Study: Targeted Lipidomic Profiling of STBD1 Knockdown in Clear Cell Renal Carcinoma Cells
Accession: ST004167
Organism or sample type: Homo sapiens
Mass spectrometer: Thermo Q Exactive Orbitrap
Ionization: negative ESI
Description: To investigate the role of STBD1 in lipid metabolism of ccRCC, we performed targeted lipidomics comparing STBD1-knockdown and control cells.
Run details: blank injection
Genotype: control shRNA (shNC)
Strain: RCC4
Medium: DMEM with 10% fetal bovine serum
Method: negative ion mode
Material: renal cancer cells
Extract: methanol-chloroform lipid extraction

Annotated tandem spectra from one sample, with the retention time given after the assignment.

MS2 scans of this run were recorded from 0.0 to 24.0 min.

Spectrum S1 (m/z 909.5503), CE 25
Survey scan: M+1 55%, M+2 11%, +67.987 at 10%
(909.5496, 100.0) precursor
(281.2486, 37.6) C18H33O2-
(241.0120, 35.9) C6H10O8P-
(329.2482, 29.9) C22H33O2-
(417.2435, 24.0) C28H33O3-
(579.2949, 13.1) C27H48O11P-
(152.9952, 10.0) C3H6O5P-
(223.0013, 8.3) C6H8O7P-
(835.2363, 7.5)
(158.1945, 7.0)
(382.4415, 7.0)
(673.7512, 6.2)
(306.3232, 6.0)
Spectrum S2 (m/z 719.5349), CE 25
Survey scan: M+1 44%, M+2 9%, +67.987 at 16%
(659.5133, 100.0) C36H72N2O6P-
(168.0422, 16.9) C4H11NO4P-
(78.9571, 4.0)
(255.2332, 2.7)
(281.2476, 2.6)
(253.2171, 2.1)
(227.2018, 2.1)
Spectrum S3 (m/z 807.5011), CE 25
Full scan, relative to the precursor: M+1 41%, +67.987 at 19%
(807.5027, 100.0) precursor
(281.2476, 44.8) C18H33O2-
(241.0121, 31.6) C6H10O8P-
(227.2017, 25.5) C14H27O2-
(417.2409, 21.4) C21H38O6P-
(310.7061, 19.4)
(541.4064, 18.0)
(579.3015, 17.9)
(395.8071, 17.7)
(269.2482, 16.9) C17H33O2-
(776.3446, 16.9)
(409.2656, 16.7)
(195.8090, 16.5)
(132.8657, 16.4)
(83.0778, 15.6)
Spectrum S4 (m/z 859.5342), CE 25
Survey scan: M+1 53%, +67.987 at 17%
(859.5341, 100.0) precursor
(241.0118, 42.1) C6H10O8P-
(255.2331, 31.0) C16H31O2-
(305.2482, 28.0) C20H33O2-
(391.2259, 20.5) C19H36O6P-
(281.2484, 14.6) C18H33O2-
(152.9950, 12.6) C3H6O5P-
(223.0011, 11.7) C6H8O7P-
(176.0085, 7.2)
(612.3611, 6.7)
(110.9328, 5.7)
Spectrum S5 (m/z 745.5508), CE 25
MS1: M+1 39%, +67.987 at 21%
(685.5286, 100.0) C38H74N2O6P-
(168.0423, 19.7) C4H11NO4P-
(78.9575, 5.3)
(253.2155, 4.2)
(281.2493, 3.7)
Spectrum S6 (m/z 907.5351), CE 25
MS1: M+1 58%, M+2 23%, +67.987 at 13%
(907.5312, 100.0) precursor
(281.2488, 56.2) C18H33O2-
(241.0118, 38.8) C6H10O8P-
(327.2344, 20.3)
(417.2402, 17.7) C21H38O6P-
(223.0012, 15.1) C6H8O7P-
(579.2955, 14.4)
(283.2437, 13.0) C21H31-
(245.8980, 9.5)
(180.9698, 8.8)
(159.0823, 8.0) C11H11O-
Spectrum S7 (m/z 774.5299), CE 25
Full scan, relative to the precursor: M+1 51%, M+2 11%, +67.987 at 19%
(253.2172, 100.0) C16H29O2-
(714.5058, 41.8) C39H73NO8P-
(279.2315, 40.2)
(227.2015, 18.9) C14H27O2-
(456.9187, 8.2)
(768.5233, 7.3)
(607.1663, 6.7)
(99.1060, 6.5)
(156.0841, 6.4)
(110.9685, 5.9)
Spectrum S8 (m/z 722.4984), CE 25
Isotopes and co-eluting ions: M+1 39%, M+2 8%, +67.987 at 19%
(227.2013, 100.0) C14H27O2-
(662.4761, 29.7) C35H69NO8P-
(199.1699, 6.5) C12H23O2-
(255.2320, 5.3) C16H31O2-
(452.2795, 2.8)
(168.0419, 2.2)
(282.1599, 2.1)
Spectrum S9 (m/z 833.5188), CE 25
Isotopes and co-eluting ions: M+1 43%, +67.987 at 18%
(833.5186, 100.0) precursor
(281.2492, 41.4) C18H33O2-
(241.0111, 38.7) C6H10O8P-
(253.2172, 25.7) C16H29O2-
(152.9949, 18.4) C3H6O5P-
(417.2429, 16.5) C28H33O3-
(295.2636, 15.6) C19H35O2-
(579.2970, 11.7)
(309.1589, 8.1)
(223.0003, 7.7) C6H8O7P-
(351.8506, 7.2)
(103.9164, 7.0)
(250.9310, 6.6)
(133.8574, 6.3)
Spectrum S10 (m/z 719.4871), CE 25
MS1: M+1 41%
(227.2016, 100.0) C14H27O2-
(719.4894, 85.3) precursor
(281.2480, 54.6) C18H33O2-
(659.5099, 43.8)
(255.2295, 30.4)
(535.0375, 27.9)
(521.8279, 26.6)
Spectrum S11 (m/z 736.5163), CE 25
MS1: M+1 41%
(241.2171, 100.0) C15H29O2-
(227.2009, 95.6) C14H27O2-
(676.4933, 53.5) C36H71NO8P-
(303.2316, 50.3)
(253.2166, 33.8) C16H29O2-
(373.1089, 20.3)
(168.2166, 19.3)
(187.8553, 18.6)
(113.8435, 17.1)
Spectrum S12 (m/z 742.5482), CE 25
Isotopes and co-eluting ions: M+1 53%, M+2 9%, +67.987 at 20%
(696.5424, 100.0) C40H74NO8-
(534.4896, 78.6) C34H64NO3-
(89.0231, 57.6)
(101.0226, 40.6)
(119.0336, 31.6)
(113.0234, 23.2) C5H5O3-
(555.5379, 12.7) C38H69NO-•
(267.8345, 12.0)
(656.6028, 12.0)
(93.9721, 11.4)
(286.1357, 11.4) C21H18O-•
Spectrum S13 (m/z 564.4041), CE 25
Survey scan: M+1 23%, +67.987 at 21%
(367.3580, 100.0) C24H47O2-
(564.4052, 45.3) precursor
(196.0369, 9.9)
(554.1397, 8.9)
(558.1074, 8.1)
(529.8539, 7.3)
(110.9806, 6.9)
Spectrum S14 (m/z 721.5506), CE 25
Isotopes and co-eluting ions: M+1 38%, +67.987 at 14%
(661.5276, 100.0) C36H74N2O6P-
(168.0419, 19.5) C8H8O4-•
(661.4207, 8.7)
(652.3827, 4.7)
(300.7735, 4.7)
(487.3440, 4.1)
(331.9716, 3.7)
(287.3370, 3.6)
(164.9952, 3.5)
(180.0793, 3.5)

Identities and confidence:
S1 (909.5503): [M-H]- of PI 18:1_22:5, C49H83O13P (rule-based lipid annotation). tR 7.3 min.
S2 (719.5349): SM 32:1;O2, C37H75N2O6P, [M+HCOO]-; sphingomyelin by its class-specific fragments. tR 6.8 min.
S3 (807.5011): Lipid: PI 14:0_18:1 (C41H77O13P, [M-H]-). tR 6.9 min.
S4 (859.5342): Lipid: PI 16:0_20:3 (C45H81O13P, [M-H]-). tR 7.6 min.
S5 (745.5508): SM 34:2;O2, C39H77N2O6P, [M+HCOO]-; sphingomyelin by its class-specific fragments. tR 7.0 min.
S6 (907.5351): Head-group and chain ions give phosphatidylinositol: PI 18:1_22:6, C49H81O13P, [M-H]-. Chain lengths come from the fragments; sn-positions and double-bond positions are open. tR 6.9 min.
S7 (774.5299): Level 3: PC 16:1_16:1 | C40H76NO8P | [M+HCOO]-. Chain lengths come from the fragments; sn-positions and double-bond positions are open. tR 7.4 min.
S8 (722.4984): [M+HCOO]- of PC 14:0_14:0, C36H72NO8P (rule-based lipid annotation). tR 7.0 min.
S9 (833.5188): [M-H]- of PI 16:1_18:1, C43H79O13P (rule-based lipid annotation). tR 7.2 min.
S10 (719.4871): Ion C38H72O10P-, likely [M-H]- of C38H73O10P; structure open. Class: Glycerophospholipids. tR 7.4 min.
S11 (736.5163): Lipid: PC 14:0_15:0 (C37H74NO8P, [M+HCOO]-). Branching and the place of the chain on the backbone are not determined. tR 7.6 min.
S12 (742.5482): Composition C41H76NO10-; not identified further. Class: Sphingolipids. tR 7.5 min.
S13 (564.4041): Lipid: LPE 24:0 (C29H60NO7P, [M-H]-). tR 6.8 min.
S14 (721.5506): SM 32:0;O2, C37H77N2O6P, [M+HCOO]-; sphingomyelin by its class-specific fragments. Sum composition; the individual chains are not resolved. tR 7.3 min.
